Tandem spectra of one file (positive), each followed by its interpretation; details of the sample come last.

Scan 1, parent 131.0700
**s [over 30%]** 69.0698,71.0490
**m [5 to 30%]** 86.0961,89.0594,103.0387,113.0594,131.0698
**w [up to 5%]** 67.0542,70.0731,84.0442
Neutral formula C6H10O3 ([M+H]+); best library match Mevalolactone, SMILES CC1(O)CCOC(=O)C1. (Organoheterocyclic compounds > Lactones). Retention time: 1.0 min.
Peak assignments: 131.0698 precursor | 113.0594 C6H9O2+ (loss of H2O) | 103.0387 C4H7O3+ (loss of C2H4) | 89.0594 C4H9O2+ (loss of C2H2O) | 71.0490 C4H7O+ (loss of C2H4O2) | 69.0698 C5H9+ (loss of CH2O3) | 67.0542 C5H7+ (loss of CH2O2 + H2O)

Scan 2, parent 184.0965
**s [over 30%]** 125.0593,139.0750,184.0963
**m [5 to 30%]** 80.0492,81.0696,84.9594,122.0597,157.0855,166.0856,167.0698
Ion formula C9H14NO3+; adduct and structure open. Retention time: 1.0 min.
Peak assignments: 184.0963 precursor | 167.0698 C9H11O3+ (loss of NH3) | 166.0856 C9H12NO2+ (loss of H2O) | 157.0855 C8H13O3+ (loss of HCN) | 139.0750 C8H11O2+ (loss of CH3NO) | 125.0593 C7H9O2+ (loss of C2H5NO) | 122.0597 C7H8NO+ (loss of C2H6O2) | 81.0696 C6H9+ (loss of C3H5NO3) | 80.0492 C5H6N+ (loss of C4H8O3)

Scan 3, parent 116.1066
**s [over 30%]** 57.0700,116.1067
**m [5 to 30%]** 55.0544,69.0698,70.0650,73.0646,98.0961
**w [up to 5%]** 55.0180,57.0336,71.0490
Ion formula C6H14NO+; adduct and structure open. Retention time: 1.1 min.
Peak assignments: 116.1067 precursor | 98.0961 C6H12N+ (loss of H2O) | 73.0646 C4H9O+ (loss of C2H5N) | 71.0490 C4H7O+ (loss of C2H7N) | 70.0650 C4H8N+ (loss of C2H6O) | 69.0698 C5H9+ (loss of CH5NO) | 57.0700 C4H9+ (loss of C2H5NO) | 57.0336 C3H5O+ (loss of C3H9N) | 55.0544 C4H7+ (loss of C2H7NO) | 55.0180 C3H3O+ (loss of C3H11N)

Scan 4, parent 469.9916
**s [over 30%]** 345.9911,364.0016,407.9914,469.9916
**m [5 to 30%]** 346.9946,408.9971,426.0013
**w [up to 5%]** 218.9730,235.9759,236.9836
Unknown. Retention time: 1.5 min.

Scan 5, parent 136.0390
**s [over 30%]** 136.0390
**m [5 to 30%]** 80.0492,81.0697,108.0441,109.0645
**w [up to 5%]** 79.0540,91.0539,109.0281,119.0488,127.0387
Ion formula C7H6NO2+; adduct and structure open. Retention time: 1.2 min.
Peak assignments: 136.0390 precursor | 109.0281 C6H5O2+ (loss of HCN) | 108.0441 C6H6NO+ (loss of CO) | 80.0492 C5H6N+ (loss of C2O2)

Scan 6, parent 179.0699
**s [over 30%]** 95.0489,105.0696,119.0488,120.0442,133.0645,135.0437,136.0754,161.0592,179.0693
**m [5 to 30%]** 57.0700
Ion formula C10H11O3+; adduct and structure open. Retention time: 1.0 min.
Peak assignments: 179.0693 precursor | 161.0592 C10H9O2+ (loss of H2O) | 135.0437 C8H7O2+ (loss of C2H4O) | 133.0645 C9H9O+ (loss of CH2O2) | 119.0488 C8H7O+ (loss of C2H4O2) | 105.0696 C8H9+ (loss of C2H2O3) | 95.0489 C6H7O+ (loss of C4H4O2)

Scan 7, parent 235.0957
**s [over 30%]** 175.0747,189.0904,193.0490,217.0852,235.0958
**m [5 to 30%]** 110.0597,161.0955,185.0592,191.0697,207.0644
Ion formula C13H15O4+; adduct and structure open. Retention time: 1.5 min.
Peak assignments: 235.0958 precursor | 217.0852 C13H13O3+ (loss of H2O) | 207.0644 C11H11O4+ (loss of C2H4) | 193.0490 C10H9O4+ (loss of C3H6) | 191.0697 C11H11O3+ (loss of C2H4O) | 189.0904 C12H13O2+ (loss of CH2O2) | 185.0592 C12H9O2+ (loss of CH6O2) | 175.0747 C11H11O2+ (loss of C2H4O2) | 161.0955 C11H13O+ (loss of C2H2O3)

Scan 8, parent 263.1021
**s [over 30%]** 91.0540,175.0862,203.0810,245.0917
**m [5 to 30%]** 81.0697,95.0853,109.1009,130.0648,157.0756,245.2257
C13H15N2O4+; most likely C13H14N2O4 as [M+H]+. No structure assigned. Likely class: Carboxylic acids and derivatives. Retention time: 1.4 min.
Candidates for C13H14N2O4 [M+H]+, with the chance of each: 0.46 O=C(O)CC1NC(=O)C(Cc2ccccc2)NC1=O | 0.54 other
Peak assignments: 245.0917 C13H13N2O3+ (loss of H2O) | 203.0810 C11H11N2O2+ (loss of C2H4O2) | 175.0862 C10H11N2O+ (loss of C3H4O3) | 157.0756 C10H9N2+ (loss of C3H6O4) | 130.0648 C9H8N+ (loss of C4H7NO4) | 95.0853 C7H11+ (loss of C6H4N2O4) | 91.0540 C7H7+ (loss of C6H8N2O4) | 81.0697 C6H9+ (loss of C7H6N2O4)

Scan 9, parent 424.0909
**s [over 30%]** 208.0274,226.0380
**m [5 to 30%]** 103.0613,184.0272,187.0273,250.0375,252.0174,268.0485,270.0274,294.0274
Not annotated. Retention time: 1.2 min.

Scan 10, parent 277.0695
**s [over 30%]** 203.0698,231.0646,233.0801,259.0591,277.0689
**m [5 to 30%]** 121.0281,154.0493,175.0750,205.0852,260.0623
C14H13O6+; most likely C14H12O6 as [M+H]+. No structure assigned. Retention time: 1.5 min.
Peak assignments: 277.0689 precursor | 259.0591 C14H11O5+ (loss of H2O) | 233.0801 C13H13O4+ (loss of CO2) | 231.0646 C13H11O4+ (loss of CH2O2) | 205.0852 C12H13O3+ (loss of C2O3) | 203.0698 C12H11O3+ (loss of C2H2O3) | 175.0750 C11H11O2+ (loss of C3H2O4) | 121.0281 C7H5O2+ (loss of C7H8O4)

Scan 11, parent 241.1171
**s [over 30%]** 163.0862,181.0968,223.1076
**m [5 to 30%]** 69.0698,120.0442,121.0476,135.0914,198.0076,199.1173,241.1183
C11H17N2O4+; most likely C11H16N2O4 as [M+H]+. No structure assigned. Retention time: 1.0 min.
Peak assignments: 241.1183 precursor | 223.1076 C11H15N2O3+ (loss of H2O) | 181.0968 C9H13N2O2+ (loss of C2H4O2) | 163.0862 C9H11N2O+ (loss of C2H6O3) | 135.0914 C8H11N2+ (loss of C3H6O4) | 120.0442 C7H6NO+ (loss of C4H11NO3) | 69.0698 C5H9+ (loss of C6H8N2O4)

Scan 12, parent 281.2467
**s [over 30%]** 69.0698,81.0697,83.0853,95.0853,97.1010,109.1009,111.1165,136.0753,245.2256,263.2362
Ion formula C18H33O2+; adduct and structure open. Likely class: Fatty Acyls. Retention time: 1.2 min.
Peak assignments: 263.2362 C18H31O+ (loss of H2O) | 245.2256 C18H29+ (loss of 2 H2O) | 111.1165 C8H15+ (loss of C10H18O2) | 109.1009 C8H13+ (loss of C10H20O2) | 97.1010 C7H13+ (loss of C11H20O2) | 95.0853 C7H11+ (loss of C11H22O2) | 83.0853 C6H11+ (loss of C12H22O2) | 81.0697 C6H9+ | 69.0698 C5H9+

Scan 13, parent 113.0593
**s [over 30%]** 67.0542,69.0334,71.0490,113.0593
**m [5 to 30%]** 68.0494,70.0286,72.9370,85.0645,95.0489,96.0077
Ion formula C6H9O2+; adduct and structure open. Retention time: 1.4 min.
Candidates for C6H10O3 [M+H-H2O]+, with the chance of each: 0.14 (Hydroxyethyl)methacrylate, C=C(C)C(=O)OCCO | 0.86 other
Peak assignments: 113.0593 precursor | 95.0489 C6H7O+ (loss of H2O) | 85.0645 C5H9O+ (loss of CO) | 71.0490 C4H7O+ (loss of C2H2O) | 69.0334 C4H5O+ (loss of C2H4O) | 67.0542 C5H7+ (loss of CH2O2)

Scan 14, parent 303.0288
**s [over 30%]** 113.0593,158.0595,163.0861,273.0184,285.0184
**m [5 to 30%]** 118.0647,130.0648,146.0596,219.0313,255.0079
C12H13Cl2N2O3+; most likely C12H12Cl2N2O3 as [M+H]+. No structure assigned. Retention time: 1.0 min.
Peak assignments: 285.0184 C12H11Cl2N2O2+ (loss of H2O) | 273.0184 C11H11Cl2N2O2+ (loss of CH2O) | 255.0079 C11H9Cl2N2O+ (loss of CH4O2) | 219.0313 C11H8ClN2O+ (loss of CH5ClO2) | 163.0861 C9H11N2O+ (loss of C3H2Cl2O2) | 158.0595 C10H8NO+ (loss of C2H5Cl2NO2) | 146.0596 C9H8NO+ (loss of C3H5Cl2NO2) | 130.0648 C9H8N+ (loss of C3H5Cl2NO3) | 118.0647 C8H8N+ (loss of C4H5Cl2NO3) | 113.0593 C6H9O2+ (loss of C6H4Cl2N2O)

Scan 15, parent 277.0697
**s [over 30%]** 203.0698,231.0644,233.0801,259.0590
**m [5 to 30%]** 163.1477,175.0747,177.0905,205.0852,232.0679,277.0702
C14H13O6+; most likely C14H12O6 as [M+H]+. No structure assigned. Retention time: 1.3 min.
Peak assignments: 277.0702 precursor | 259.0590 C14H11O5+ (loss of H2O) | 233.0801 C13H13O4+ (loss of CO2) | 231.0644 C13H11O4+ (loss of CH2O2) | 205.0852 C12H13O3+ (loss of C2O3) | 203.0698 C12H11O3+ (loss of C2H2O3) | 177.0905 C11H13O2+ (loss of C3O4) | 175.0747 C11H11O2+ (loss of C3H2O4)

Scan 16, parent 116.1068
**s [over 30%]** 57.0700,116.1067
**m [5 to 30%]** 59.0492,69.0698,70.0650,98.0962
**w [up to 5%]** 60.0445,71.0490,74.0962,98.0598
Ion formula C6H14NO+; adduct and structure open. Retention time: 1.5 min.
Peak assignments: 116.1067 precursor | 98.0962 C6H12N+ (loss of H2O) | 74.0962 C4H12N+ (loss of C2H2O) | 71.0490 C4H7O+ (loss of C2H7N) | 70.0650 C4H8N+ (loss of C2H6O) | 69.0698 C5H9+ (loss of CH5NO) | 60.0445 C2H6NO+ (loss of C4H8) | 59.0492 C3H7O+ (loss of C3H7N) | 57.0700 C4H9+ (loss of C2H5NO)

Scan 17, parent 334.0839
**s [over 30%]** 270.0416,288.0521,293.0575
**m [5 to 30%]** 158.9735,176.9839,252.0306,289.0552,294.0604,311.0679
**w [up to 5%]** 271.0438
Not annotated. Retention time: 1.0 min.

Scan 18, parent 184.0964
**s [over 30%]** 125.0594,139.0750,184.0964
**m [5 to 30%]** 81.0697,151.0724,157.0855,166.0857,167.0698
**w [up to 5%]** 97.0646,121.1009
C9H14NO3+; most likely C9H13NO3 as [M+H]+. No structure assigned. Retention time: 1.2 min.
Peak assignments: 184.0964 precursor | 167.0698 C9H11O3+ (loss of NH3) | 166.0857 C9H12NO2+ (loss of H2O) | 157.0855 C8H13O3+ (loss of HCN) | 139.0750 C8H11O2+ (loss of CH3NO) | 125.0594 C7H9O2+ (loss of C2H5NO) | 97.0646 C6H9O+ (loss of C3H5NO2) | 81.0697 C6H9+ (loss of C3H5NO3)

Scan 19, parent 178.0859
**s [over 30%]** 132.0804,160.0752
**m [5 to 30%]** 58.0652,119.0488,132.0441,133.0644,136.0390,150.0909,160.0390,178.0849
Ion formula C10H12NO2+; adduct and structure open. Retention time: 1.6 min.
Candidates for C10H11NO2 [M+H]+, with the chance of each: 0.11 5-Hydroxytryptophol, OCCc1c[nH]c2ccc(O)cc12 | 0.04 2-(1H-indol-3-yl)ethane-1,1-diol, OC(O)Cc1c[nH]c2ccccc12 | 0.85 other
Peak assignments: 178.0849 precursor | 160.0752 C10H10NO+ (loss of H2O) | 150.0909 C9H12NO+ (loss of CO) | 136.0390 C7H6NO2+ (loss of C3H6) | 133.0644 C9H9O+ (loss of CH3NO) | 132.0804 C9H10N+ (loss of CH2O2) | 132.0441 C8H6NO+ (loss of C2H6O) | 119.0488 C8H7O+ (loss of C2H5NO) | 58.0652 C3H8N+ (loss of C7H4O2)

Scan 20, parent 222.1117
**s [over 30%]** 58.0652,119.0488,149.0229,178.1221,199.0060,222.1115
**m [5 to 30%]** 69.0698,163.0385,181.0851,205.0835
Ion formula C12H16NO3+; adduct and structure open. Retention time: 1.2 min.
Peak assignments: 222.1115 precursor | 181.0851 C10H13O3+ (loss of C2H3N) | 178.1221 C11H16NO+ (loss of CO2) | 163.0385 C9H7O3+ (loss of C3H9N) | 149.0229 C8H5O3+ (loss of C4H11N) | 119.0488 C8H7O+ (loss of C4H9NO2) | 69.0698 C5H9+ (loss of C7H7NO3)

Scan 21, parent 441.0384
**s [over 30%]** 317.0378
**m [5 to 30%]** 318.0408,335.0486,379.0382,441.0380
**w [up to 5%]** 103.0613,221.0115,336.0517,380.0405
Unassigned. Retention time: 1.6 min.

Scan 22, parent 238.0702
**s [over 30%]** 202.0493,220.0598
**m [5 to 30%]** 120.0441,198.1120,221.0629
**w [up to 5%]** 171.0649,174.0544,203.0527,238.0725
C11H12NO5+; most likely C11H11NO5 as [M+H]+. No structure assigned. Retention time: 1.0 min.
Peak assignments: 238.0725 precursor | 220.0598 C11H10NO4+ (loss of H2O) | 202.0493 C11H8NO3+ (loss of 2 H2O) | 174.0544 C10H8NO2+ (loss of CH2O2 + H2O) | 120.0441 C7H6NO+ (loss of C4H6O4)

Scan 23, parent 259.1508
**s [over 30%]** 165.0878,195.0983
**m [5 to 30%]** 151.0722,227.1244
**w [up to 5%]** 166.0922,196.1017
C9H19N6O3+; most likely C9H18N6O3 as [M+H]+. No structure assigned. Likely class: Triazines. Retention time: 1.4 min.
Candidates for C9H18N6O3 [M+H]+, with the chance of each: 0.45 COCNc1nc(NCOC)nc(NCOC)n1 | 0.24 COCNc1nc(N)nc(N(COC)COC)n1 | 0.31 other
Peak assignments: 227.1244 C8H15N6O2+ (loss of CH4O) | 195.0983 C7H11N6O+ (loss of C2H8O2) | 165.0878 C6H9N6+ (loss of C3H10O3)

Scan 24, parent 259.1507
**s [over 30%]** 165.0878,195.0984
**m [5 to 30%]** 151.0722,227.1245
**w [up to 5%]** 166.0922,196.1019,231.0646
C9H19N6O3+; most likely C9H18N6O3 as [M+H]+. No structure assigned. Likely class: Triazines. Retention time: 1.5 min.
Candidates for C9H18N6O3 [M+H]+, with the chance of each: 0.45 COCNc1nc(NCOC)nc(NCOC)n1 | 0.24 COCNc1nc(N)nc(N(COC)COC)n1 | 0.31 other
Peak assignments: 227.1245 C8H15N6O2+ (loss of CH4O) | 195.0984 C7H11N6O+ (loss of C2H8O2) | 165.0878 C6H9N6+ (loss of C3H10O3)

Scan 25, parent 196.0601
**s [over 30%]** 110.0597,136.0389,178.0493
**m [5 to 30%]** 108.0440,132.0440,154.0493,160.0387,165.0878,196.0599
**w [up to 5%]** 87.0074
C9H10NO4+; most likely C9H9NO4 as [M+H]+. No structure assigned. Retention time: 1.3 min.
Peak assignments: 196.0599 precursor | 178.0493 C9H8NO3+ (loss of H2O) | 160.0387 C9H6NO2+ (loss of 2 H2O) | 154.0493 C7H8NO3+ (loss of C2H2O) | 136.0389 C7H6NO2+ (loss of C2H4O2) | 132.0440 C8H6NO+ (loss of CH2O2 + H2O) | 110.0597 C6H8NO+ (loss of C3H2O3) | 108.0440 C6H6NO+ (loss of C3H4O3) | 87.0074 C3H3O3+ (loss of C6H7NO)

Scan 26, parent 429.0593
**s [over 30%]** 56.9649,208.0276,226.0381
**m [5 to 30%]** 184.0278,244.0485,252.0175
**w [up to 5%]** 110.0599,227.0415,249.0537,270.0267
No confident match or formula. Retention time: 1.3 min.

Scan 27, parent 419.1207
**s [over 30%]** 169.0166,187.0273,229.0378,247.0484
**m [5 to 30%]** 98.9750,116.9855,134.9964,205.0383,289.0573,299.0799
No confident match or formula. Retention time: 1.1 min.

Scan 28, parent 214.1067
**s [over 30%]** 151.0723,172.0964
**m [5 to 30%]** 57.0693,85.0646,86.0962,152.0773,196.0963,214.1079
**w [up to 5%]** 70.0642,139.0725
Ion formula C10H16NO4+; adduct and structure open. Retention time: 1.5 min.
Peak assignments: 214.1079 precursor | 196.0963 C10H14NO3+ (loss of H2O) | 172.0964 C8H14NO3+ (loss of C2H2O) | 86.0962 C5H12N+ (loss of C5H4O4) | 85.0646 C5H9O+ (loss of C5H7NO3) | 70.0642 C4H8N+ (loss of C6H8O4) | 57.0693 C4H9+ (loss of C6H7NO4)

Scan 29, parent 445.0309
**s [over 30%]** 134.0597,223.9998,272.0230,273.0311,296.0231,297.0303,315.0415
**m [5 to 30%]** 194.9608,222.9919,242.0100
No annotation. Retention time: 1.2 min.

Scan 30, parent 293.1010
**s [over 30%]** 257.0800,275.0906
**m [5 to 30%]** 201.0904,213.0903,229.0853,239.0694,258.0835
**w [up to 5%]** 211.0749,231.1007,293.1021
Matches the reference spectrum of Altenuene. Formula C15H16O6, ion [M+H]+, structure COc1cc(O)c2c(c1)C1=CC(O)C(O)CC1(C)OC2=O. (Organoheterocyclic compounds > Benzopyrans). Retention time: 1.1 min.
Peak assignments: 293.1021 precursor | 275.0906 C15H15O5+ (loss of H2O) | 257.0800 C15H13O4+ (loss of 2 H2O) | 239.0694 C15H11O3+ (loss of 3 H2O) | 231.1007 C14H15O3+ (loss of CH2O3) | 229.0853 C14H13O3+ (loss of CH2O2 + H2O) | 213.0903 C14H13O2+ (loss of CH4O4) | 211.0749 C14H11O2+ (loss of CH6O4) | 201.0904 C13H13O2+ (loss of C2H4O4)

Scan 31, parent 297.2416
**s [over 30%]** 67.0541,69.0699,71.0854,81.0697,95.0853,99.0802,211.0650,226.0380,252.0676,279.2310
Ion formula C18H33O3+; adduct and structure open. Retention time: 1.4 min.
Peak assignments: 279.2310 C18H31O2+ (loss of H2O) | 99.0802 C6H11O+ (loss of C12H22O2) | 95.0853 C7H11+ | 81.0697 C6H9+ | 71.0854 C5H11+ | 69.0699 C5H9+ | 67.0541 C5H7+

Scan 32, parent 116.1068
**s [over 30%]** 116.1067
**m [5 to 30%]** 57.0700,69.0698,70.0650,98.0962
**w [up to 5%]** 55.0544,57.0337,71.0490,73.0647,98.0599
Ion formula C6H14NO+; adduct and structure open. Retention time: 1.3 min.
Peak assignments: 116.1067 precursor | 98.0962 C6H12N+ (loss of H2O) | 73.0647 C4H9O+ (loss of C2H5N) | 71.0490 C4H7O+ (loss of C2H7N) | 70.0650 C4H8N+ (loss of C2H6O) | 69.0698 C5H9+ (loss of CH5NO) | 57.0700 C4H9+ (loss of C2H5NO) | 57.0337 C3H5O+ (loss of C3H9N) | 55.0544 C4H7+ (loss of C2H7NO)

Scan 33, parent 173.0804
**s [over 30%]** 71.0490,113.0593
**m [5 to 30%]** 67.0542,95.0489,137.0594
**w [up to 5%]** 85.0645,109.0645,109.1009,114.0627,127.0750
Ion formula C8H13O4+; adduct and structure open. Retention time: 1.2 min.
Peak assignments: 137.0594 C8H9O2+ (loss of 2 H2O) | 113.0593 C6H9O2+ (loss of C2H4O2) | 95.0489 C6H7O+ (loss of C2H6O3) | 71.0490 C4H7O+ (loss of C4H6O3) | 67.0542 C5H7+ (loss of C3H6O4)

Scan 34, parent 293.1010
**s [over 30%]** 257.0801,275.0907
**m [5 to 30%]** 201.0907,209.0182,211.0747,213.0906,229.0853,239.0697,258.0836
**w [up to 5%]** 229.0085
[M+H]+ of C15H16O6. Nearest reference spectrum Altenuene, COc1cc(O)c2c(c1)C1=CC(O)C(O)CC1(C)OC2=O; the fit is partial, so an isomer is as likely. Class: Organoheterocyclic compounds > Benzopyrans. Retention time: 1.4 min.
Peak assignments: 275.0907 C15H15O5+ (loss of H2O) | 257.0801 C15H13O4+ (loss of 2 H2O) | 239.0697 C15H11O3+ (loss of 3 H2O) | 229.0853 C14H13O3+ (loss of CH2O2 + H2O) | 213.0906 C14H13O2+ (loss of CH4O4) | 211.0747 C14H11O2+ (loss of CH6O4) | 201.0907 C13H13O2+ (loss of C2H4O4)

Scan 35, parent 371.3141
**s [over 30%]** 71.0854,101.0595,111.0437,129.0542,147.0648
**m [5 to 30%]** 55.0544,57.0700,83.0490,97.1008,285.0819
C22H42O4, [M+H]+: Di(2-ethylhexyl) adipate or an isomer (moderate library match). C(OC(=O)CCCCC(=O)OCC(CC)CCCC)C(CC)CCCC. (Fatty Acyls). Retention time: 1.3 min.
Peak assignments: 147.0648 C6H11O4+ | 129.0542 C6H9O3+ | 111.0437 C6H7O2+ | 101.0595 C5H9O2+ | 83.0490 C5H7O+ | 71.0854 C5H11+ | 57.0700 C4H9+ | 55.0544 C4H7+

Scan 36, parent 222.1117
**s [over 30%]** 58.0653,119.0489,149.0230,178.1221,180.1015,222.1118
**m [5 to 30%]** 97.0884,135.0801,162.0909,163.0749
Ion formula C12H16NO3+; adduct and structure open. Retention time: 1.5 min.
Peak assignments: 222.1118 precursor | 180.1015 C10H14NO2+ (loss of C2H2O) | 178.1221 C11H16NO+ (loss of CO2) | 163.0749 C10H11O2+ (loss of C2H5NO) | 162.0909 C10H12NO+ (loss of C2H4O2) | 149.0230 C8H5O3+ (loss of C4H11N) | 135.0801 C9H11O+ (loss of C3H5NO2) | 119.0489 C8H7O+ (loss of C4H9NO2)

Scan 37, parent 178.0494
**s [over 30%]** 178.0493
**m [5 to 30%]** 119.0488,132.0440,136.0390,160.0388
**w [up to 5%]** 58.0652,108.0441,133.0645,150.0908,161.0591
Ion formula C9H8NO3+; adduct and structure open. Retention time: 1.4 min.
Peak assignments: 178.0493 precursor | 160.0388 C9H6NO2+ (loss of H2O) | 136.0390 C7H6NO2+ (loss of C2H2O) | 132.0440 C8H6NO+ (loss of CH2O2) | 119.0488 C8H7O+ (loss of CHNO2) | 108.0441 C6H6NO+ (loss of C3H2O2)

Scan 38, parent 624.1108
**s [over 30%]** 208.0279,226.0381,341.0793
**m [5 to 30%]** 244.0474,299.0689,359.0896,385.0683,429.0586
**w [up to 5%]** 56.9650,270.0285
Unassigned. Retention time: 1.3 min.

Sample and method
Species: Alternaria
Instrument: Q Exactive
Run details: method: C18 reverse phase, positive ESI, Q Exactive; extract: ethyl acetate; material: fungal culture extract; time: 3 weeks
Project: Chemical and Genetic Fungal Diversity
MassIVE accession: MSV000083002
